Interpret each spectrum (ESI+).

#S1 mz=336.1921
**Strong (>40%)** 317.154,205.100 [C16H13+],149.074,128.071 [C6H10NO2+],120.081 [C8H10N+]
**Medium (10-40%)** 240.160 [C13H22NO3+],206.106,184.099,175.053,159.090 [C10H11N2+],159.059,143.120,134.063,132.047,131.064,117.036,114.037,113.061 [C6H9O2+],110.071 [C5H8N3+],102.038,86.097 [C5H12N+],84.080 [C5H10N+]
Likely formula C17H25N3O4 ([M+H]+, ion C17H26N3O4+). (p = 0.91). Retention 3.4 min.
Structure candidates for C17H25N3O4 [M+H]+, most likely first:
- Gly-Leu-Phe, CC(C)CC(NC(=O)CN)C(=O)NC(Cc1ccccc1)C(=O)O (0.16)
- Gly-Ile-Phe, CCC(C)C(NC(=O)CN)C(=O)NC(Cc1ccccc1)C(=O)O (0.14)
- something else (0.70)

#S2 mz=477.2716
**Strong (>40%)** 187.144 [C9H19N2O2+]
**Medium (10-40%)** 263.139 [C14H19N2O3+],215.139 [C10H19N2O3+],188.147,120.081 [C8H10N+],116.071 [C5H10NO2+]
**Weak (<10%)** 264.142,216.142,143.118,142.122 [C8H16NO+],121.084,117.074,101.071 [C4H9N2O+],86.097 [C5H12N+]
Likely formula C24H36N4O6 ([M+H]+, ion C24H37N4O6+). Class: Polypeptides. (p = 0.99). Retention 3.6 min.
Structure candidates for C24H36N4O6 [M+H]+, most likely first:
- CCC(C)C(NC(=O)C(N)C(C)O)C(=O)NC(Cc1ccccc1)C(=O)N1CCCC1C(=O)O (in silico) (0.13)
- CC(C)CC(NC(=O)C(N)C(C)O)C(=O)NC(Cc1ccccc1)C(=O)N1CCCC1C(=O)O (in silico) (0.08)
- something else (0.79)

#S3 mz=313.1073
**Strong (>40%)** 267.101 [C17H15O3+],249.091 [C17H13O2+],225.091 [C15H13O2+],221.096 [C16H13O+]
**Medium (10-40%)** 295.096 [C18H15O4+],277.087 [C18H13O3+],268.105,253.086 [C16H13O3+],250.095,210.067,207.080 [C15H11O+],179.085 [C14H11+],173.059 [C11H9O2+],107.049 [C7H7O+]
**Weak (<10%)** 271.096 [C16H15O4+],239.106 [C16H15O2+],231.081 [C17H11O+],226.094,222.099,211.074 [C14H11O2+],197.096 [C14H13O+],145.064 [C10H9O+]
Composition C18H17O5+; not identified further. (p = 1.00). Retention 3.8 min.

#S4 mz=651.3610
**Strong (>40%)** 387.192,369.182,359.196 [C20H27N2O4+],341.185,339.171,311.176,282.133 [C14H20NO5+],264.124 [C14H18NO4+]
**Medium (10-40%)** 518.287 [C27H40N3O7+],500.275 [C27H38N3O6+],482.264,452.255 [C19H38N3O9+],405.203 [C21H29N2O6+],388.195,377.207 [C20H29N2O5+],360.199,342.190,312.176,261.161,233.165 [C14H21N2O+],229.155 [C11H21N2O3+],116.071 [C5H10NO2+]
Likely formula C32H50N4O10 ([M+H]+, ion C32H51N4O10+). Class: Carboxylic acids and derivatives. (p = 0.94). Retention 3.9 min.
Structure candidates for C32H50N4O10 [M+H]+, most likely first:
- CC(C)CC(NC(=O)C(Cc1ccccc1)NCC(=O)C(O)C(O)C(O)CO)C(=O)NC(CC(C)C)C(=O)N1CCCC1C(=O)O (in silico) (0.18)
- something else (0.82)

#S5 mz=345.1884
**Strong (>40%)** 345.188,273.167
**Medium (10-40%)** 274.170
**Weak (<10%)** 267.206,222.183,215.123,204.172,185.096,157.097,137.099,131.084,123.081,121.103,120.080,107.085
Likely formula C15H30O7 ([M+Na]+, ion C15H30NaO7+). (p = 0.92). Retention 4.0 min.
Structure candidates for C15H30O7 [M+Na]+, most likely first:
- CC(O)COC(C)COC(C)COC(C)COCCC(=O)O (0.22)
- CC(O)COC(C)COC(C)COC(C)COC(C)C(=O)O (in silico) (0.12)
- CCCCOCCOCCOCCOCCOCCC(=O)O (0.07)
- something else (0.59)

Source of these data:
Sample origin: Mus musculus
Acquired on: maXis
Preparation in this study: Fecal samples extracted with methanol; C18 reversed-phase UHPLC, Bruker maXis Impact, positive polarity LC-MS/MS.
Extract: methanol
Material: feces
Method: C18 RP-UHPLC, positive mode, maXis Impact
Title: SEED Mouse Fecal
Tags: mouse, fecal, SEED
